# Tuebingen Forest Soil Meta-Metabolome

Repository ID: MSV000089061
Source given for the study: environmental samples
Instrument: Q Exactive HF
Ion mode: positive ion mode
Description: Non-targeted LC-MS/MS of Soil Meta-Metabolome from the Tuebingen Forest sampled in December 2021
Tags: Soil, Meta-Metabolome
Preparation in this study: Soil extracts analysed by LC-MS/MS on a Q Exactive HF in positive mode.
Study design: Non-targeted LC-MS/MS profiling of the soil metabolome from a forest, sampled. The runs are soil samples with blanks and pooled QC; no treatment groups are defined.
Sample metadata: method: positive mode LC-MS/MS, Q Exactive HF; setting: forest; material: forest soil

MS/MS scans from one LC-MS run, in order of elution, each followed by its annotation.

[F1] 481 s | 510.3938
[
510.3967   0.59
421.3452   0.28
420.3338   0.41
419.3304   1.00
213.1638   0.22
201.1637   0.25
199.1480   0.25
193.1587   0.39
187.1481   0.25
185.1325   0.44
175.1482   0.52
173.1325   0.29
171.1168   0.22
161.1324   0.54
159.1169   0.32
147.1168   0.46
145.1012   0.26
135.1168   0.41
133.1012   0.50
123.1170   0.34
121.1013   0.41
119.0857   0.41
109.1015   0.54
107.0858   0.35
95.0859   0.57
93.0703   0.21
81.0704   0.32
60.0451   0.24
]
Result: Ion formula C33H52NO3+; adduct and structure open. Another ion of the same compound would help confirm this.
Peak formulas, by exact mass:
m/z 60.0451 C2H6NO+
m/z 81.0704 C6H9+
m/z 93.0703 C7H9+
m/z 95.0859 C7H11+
m/z 107.0858 C8H11+
m/z 109.1015 C8H13+
m/z 119.0857 C9H11+
m/z 175.1482 C13H19+
m/z 187.1481 C14H19+
m/z 193.1587 C13H21O+
m/z 199.1480 C15H19+
m/z 201.1637 C15H21+
m/z 213.1638 C16H21+
m/z 419.3304 C30H43O+ loss of C3H9NO2
m/z 510.3967 C33H52NO3+ precursor

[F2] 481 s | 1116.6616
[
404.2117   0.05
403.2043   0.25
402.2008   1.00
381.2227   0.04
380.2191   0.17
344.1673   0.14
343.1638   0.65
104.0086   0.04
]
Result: No confident match or formula.

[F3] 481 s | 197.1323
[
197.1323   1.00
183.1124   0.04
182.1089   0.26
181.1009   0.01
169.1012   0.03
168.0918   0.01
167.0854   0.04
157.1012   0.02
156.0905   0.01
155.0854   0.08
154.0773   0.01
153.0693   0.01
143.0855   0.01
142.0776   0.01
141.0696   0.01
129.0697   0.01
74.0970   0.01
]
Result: Ion formula C15H17+; adduct and structure open.
Peak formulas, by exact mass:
m/z 141.0696 C11H9+ loss of C4H8
m/z 155.0854 C12H11+ loss of C3H6
m/z 167.0854 C13H11+ loss of C2H6
m/z 169.1012 C13H13+ loss of C2H4
m/z 182.1089 C14H14+•
m/z 197.1323 C15H17+ precursor

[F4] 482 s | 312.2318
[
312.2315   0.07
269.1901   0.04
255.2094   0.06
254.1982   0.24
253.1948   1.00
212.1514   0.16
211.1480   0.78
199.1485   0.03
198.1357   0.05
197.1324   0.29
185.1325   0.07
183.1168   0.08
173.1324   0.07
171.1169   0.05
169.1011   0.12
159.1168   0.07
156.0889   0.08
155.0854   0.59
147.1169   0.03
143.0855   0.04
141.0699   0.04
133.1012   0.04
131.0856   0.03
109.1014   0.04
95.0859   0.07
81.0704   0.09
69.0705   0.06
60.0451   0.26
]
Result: Ion formula C21H30NO+; adduct and structure open.
Peak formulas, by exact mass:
m/z 60.0451 C2H6NO+
m/z 69.0705 C5H9+
m/z 81.0704 C6H9+
m/z 95.0859 C7H11+
m/z 141.0699 C11H9+
m/z 143.0855 C11H11+
m/z 155.0854 C12H11+
m/z 169.1011 C13H13+
m/z 183.1168 C14H15+
m/z 197.1324 C15H17+
m/z 211.1480 C16H19+
m/z 253.1948 C19H25+ loss of C2H5NO
m/z 312.2315 C21H30NO+ precursor

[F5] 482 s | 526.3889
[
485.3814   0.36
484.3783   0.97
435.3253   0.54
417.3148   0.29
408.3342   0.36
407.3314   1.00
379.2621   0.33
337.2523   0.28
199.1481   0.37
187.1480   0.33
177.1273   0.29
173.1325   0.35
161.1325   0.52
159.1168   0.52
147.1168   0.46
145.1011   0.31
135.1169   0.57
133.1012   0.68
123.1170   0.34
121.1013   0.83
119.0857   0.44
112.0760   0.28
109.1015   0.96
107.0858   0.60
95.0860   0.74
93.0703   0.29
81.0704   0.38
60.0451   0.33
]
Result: Ion formula C33H52NO4+; adduct and structure open.
Peak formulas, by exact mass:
m/z 60.0451 C2H6NO+
m/z 81.0704 C6H9+
m/z 93.0703 C7H9+
m/z 95.0860 C7H11+
m/z 107.0858 C8H11+
m/z 109.1015 C8H13+
m/z 112.0760 C6H10NO+
m/z 119.0857 C9H11+
m/z 177.1273 C12H17O+
m/z 187.1480 C14H19+
m/z 199.1481 C15H19+
m/z 337.2523 C24H33O+
m/z 407.3314 C29H43O+
m/z 417.3148 C30H41O+
m/z 435.3253 C30H43O2+ loss of C3H9NO2
m/z 484.3783 C31H50NO3+ loss of C2H2O

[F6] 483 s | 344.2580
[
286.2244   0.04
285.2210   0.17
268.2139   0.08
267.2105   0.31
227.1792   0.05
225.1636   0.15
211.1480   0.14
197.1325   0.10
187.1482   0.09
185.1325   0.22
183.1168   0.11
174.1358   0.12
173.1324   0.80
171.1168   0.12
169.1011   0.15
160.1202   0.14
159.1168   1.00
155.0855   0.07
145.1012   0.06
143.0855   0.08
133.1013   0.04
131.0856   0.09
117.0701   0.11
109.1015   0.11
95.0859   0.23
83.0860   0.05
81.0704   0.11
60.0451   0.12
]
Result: Ion C22H34NO2+, likely [M+H]+ of C22H33NO2; structure open. Likely class: Prenol lipids.
Peak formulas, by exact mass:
m/z 60.0451 C2H6NO+
m/z 81.0704 C6H9+
m/z 83.0860 C6H11+
m/z 95.0859 C7H11+
m/z 109.1015 C8H13+
m/z 117.0701 C9H9+
m/z 143.0855 C11H11+
m/z 155.0855 C12H11+
m/z 169.1011 C13H13+
m/z 183.1168 C14H15+
m/z 187.1482 C14H19+
m/z 197.1325 C15H17+
m/z 211.1480 C16H19+
m/z 225.1636 C17H21+
m/z 227.1792 C17H23+
m/z 267.2105 C20H27+ loss of C2H7NO2
m/z 285.2210 C20H29O+ loss of C2H5NO

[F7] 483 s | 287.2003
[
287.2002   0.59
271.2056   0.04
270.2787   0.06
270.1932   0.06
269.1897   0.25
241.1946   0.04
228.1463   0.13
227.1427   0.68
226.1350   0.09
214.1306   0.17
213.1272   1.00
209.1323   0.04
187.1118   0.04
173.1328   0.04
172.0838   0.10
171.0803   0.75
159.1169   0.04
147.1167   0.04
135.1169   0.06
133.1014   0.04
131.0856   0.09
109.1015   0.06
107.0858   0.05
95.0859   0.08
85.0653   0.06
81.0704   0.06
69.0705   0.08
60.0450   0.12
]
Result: Ion formula C19H27O2+; adduct and structure open.
Peak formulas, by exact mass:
m/z 69.0705 C5H9+
m/z 81.0704 C6H9+
m/z 85.0653 C5H9O+
m/z 95.0859 C7H11+
m/z 107.0858 C8H11+
m/z 109.1015 C8H13+
m/z 171.0803 C12H11O+
m/z 187.1118 C13H15O+
m/z 209.1323 C16H17+ loss of C3H10O2
m/z 213.1272 C15H17O+ loss of C4H10O
m/z 227.1427 C16H19O+ loss of C3H8O
m/z 269.1897 C19H25O+ loss of H2O
m/z 287.2002 C19H27O2+ precursor

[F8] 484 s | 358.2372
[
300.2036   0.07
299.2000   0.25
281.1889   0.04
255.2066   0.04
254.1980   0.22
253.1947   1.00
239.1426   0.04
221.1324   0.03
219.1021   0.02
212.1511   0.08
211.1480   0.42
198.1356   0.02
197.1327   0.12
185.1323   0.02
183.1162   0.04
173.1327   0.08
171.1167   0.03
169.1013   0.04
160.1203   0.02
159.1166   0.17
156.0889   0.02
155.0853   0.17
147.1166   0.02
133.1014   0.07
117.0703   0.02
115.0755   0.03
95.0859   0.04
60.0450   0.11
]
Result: Ion C22H32NO3+, likely [M+H]+ of C22H31NO3; structure open. Likely class: Prenol lipids.
Ranked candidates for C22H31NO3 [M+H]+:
CC(=O)NC1CC2C(C)(C(=O)O)CCCC2(C)c2ccc(C(C)C)cc21 (in silico) 0.12
something else 0.88
Peak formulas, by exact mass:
m/z 60.0450 C2H6NO+
m/z 95.0859 C7H11+
m/z 155.0853 C12H11+
m/z 183.1162 C14H15+
m/z 197.1327 C15H17+
m/z 211.1480 C16H19+
m/z 239.1426 C17H19O+
m/z 253.1947 C19H25+
m/z 299.2000 C20H27O2+ loss of C2H5NO

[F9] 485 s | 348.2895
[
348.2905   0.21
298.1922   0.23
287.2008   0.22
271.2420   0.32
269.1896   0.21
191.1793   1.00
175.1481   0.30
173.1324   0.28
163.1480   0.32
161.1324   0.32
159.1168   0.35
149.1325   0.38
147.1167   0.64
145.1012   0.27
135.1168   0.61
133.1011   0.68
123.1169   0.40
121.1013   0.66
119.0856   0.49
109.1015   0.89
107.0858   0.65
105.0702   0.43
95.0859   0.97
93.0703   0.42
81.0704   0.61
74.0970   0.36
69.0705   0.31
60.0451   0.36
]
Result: Ion formula C22H38NO2+; adduct and structure open.
Peak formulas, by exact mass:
m/z 60.0451 C2H6NO+
m/z 69.0705 C5H9+
m/z 74.0970 C4H12N+
m/z 81.0704 C6H9+
m/z 93.0703 C7H9+
m/z 95.0859 C7H11+
m/z 105.0702 C8H9+
m/z 107.0858 C8H11+
m/z 109.1015 C8H13+
m/z 119.0856 C9H11+
m/z 163.1480 C12H19+
m/z 175.1481 C13H19+
m/z 191.1793 C14H23+
m/z 271.2420 C20H31+ loss of C2H7NO2
m/z 348.2905 C22H38NO2+ precursor

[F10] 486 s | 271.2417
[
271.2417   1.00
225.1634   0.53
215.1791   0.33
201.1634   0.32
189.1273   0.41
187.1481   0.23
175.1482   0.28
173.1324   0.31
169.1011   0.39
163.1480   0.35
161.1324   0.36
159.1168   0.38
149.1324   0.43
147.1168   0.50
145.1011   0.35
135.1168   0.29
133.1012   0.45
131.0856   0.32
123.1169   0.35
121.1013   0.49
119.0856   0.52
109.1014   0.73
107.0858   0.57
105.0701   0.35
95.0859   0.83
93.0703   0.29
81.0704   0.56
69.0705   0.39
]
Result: Ion formula C20H31+; adduct and structure open.
Peak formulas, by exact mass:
m/z 69.0705 C5H9+
m/z 81.0704 C6H9+
m/z 93.0703 C7H9+
m/z 95.0859 C7H11+
m/z 105.0701 C8H9+
m/z 107.0858 C8H11+
m/z 109.1014 C8H13+
m/z 119.0856 C9H11+
m/z 163.1480 C12H19+
m/z 175.1482 C13H19+ loss of C7H12
m/z 187.1481 C14H19+ loss of C6H12
m/z 201.1634 C15H21+ loss of C5H10
m/z 215.1791 C16H23+ loss of C4H8
m/z 271.2417 C20H31+ precursor

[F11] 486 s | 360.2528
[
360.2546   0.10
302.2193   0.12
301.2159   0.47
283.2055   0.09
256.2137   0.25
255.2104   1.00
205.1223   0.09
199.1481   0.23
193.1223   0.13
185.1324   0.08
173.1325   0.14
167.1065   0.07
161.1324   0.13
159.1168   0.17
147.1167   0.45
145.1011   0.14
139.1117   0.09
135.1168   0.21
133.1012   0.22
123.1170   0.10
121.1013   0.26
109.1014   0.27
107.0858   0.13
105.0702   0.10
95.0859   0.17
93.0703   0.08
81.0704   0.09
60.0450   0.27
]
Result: Ion C22H34NO3+, likely [M+H]+ of C22H33NO3; structure open. Likely class: Prenol lipids.
Peak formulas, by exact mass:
m/z 60.0450 C2H6NO+
m/z 81.0704 C6H9+
m/z 93.0703 C7H9+
m/z 95.0859 C7H11+
m/z 105.0702 C8H9+
m/z 107.0858 C8H11+
m/z 109.1014 C8H13+
m/z 139.1117 C9H15O+
m/z 167.1065 C10H15O2+
m/z 193.1223 C12H17O2+
m/z 199.1481 C15H19+
m/z 205.1223 C13H17O2+
m/z 255.2104 C19H27+
m/z 283.2055 C20H27O+ loss of C2H7NO2
m/z 301.2159 C20H29O2+ loss of C2H5NO
m/z 360.2546 C22H34NO3+ precursor

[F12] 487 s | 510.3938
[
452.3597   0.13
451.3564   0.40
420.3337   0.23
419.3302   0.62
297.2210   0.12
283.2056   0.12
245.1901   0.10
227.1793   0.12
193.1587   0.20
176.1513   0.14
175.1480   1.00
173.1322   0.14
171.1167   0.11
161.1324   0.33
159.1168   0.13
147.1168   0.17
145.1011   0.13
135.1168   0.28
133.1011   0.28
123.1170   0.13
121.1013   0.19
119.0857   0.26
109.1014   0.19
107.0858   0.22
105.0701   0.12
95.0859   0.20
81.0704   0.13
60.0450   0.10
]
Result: Ion formula C33H52NO3+; adduct and structure open. Another ion of the same compound would help confirm this.
Peak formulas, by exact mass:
m/z 60.0450 C2H6NO+
m/z 81.0704 C6H9+
m/z 95.0859 C7H11+
m/z 105.0701 C8H9+
m/z 107.0858 C8H11+
m/z 109.1014 C8H13+
m/z 119.0857 C9H11+
m/z 175.1480 C13H19+
m/z 193.1587 C13H21O+
m/z 227.1793 C17H23+
m/z 245.1901 C17H25O+
m/z 283.2056 C20H27O+
m/z 297.2210 C21H29O+
m/z 419.3302 C30H43O+ loss of C3H9NO2
m/z 451.3564 C31H47O2+ loss of C2H5NO
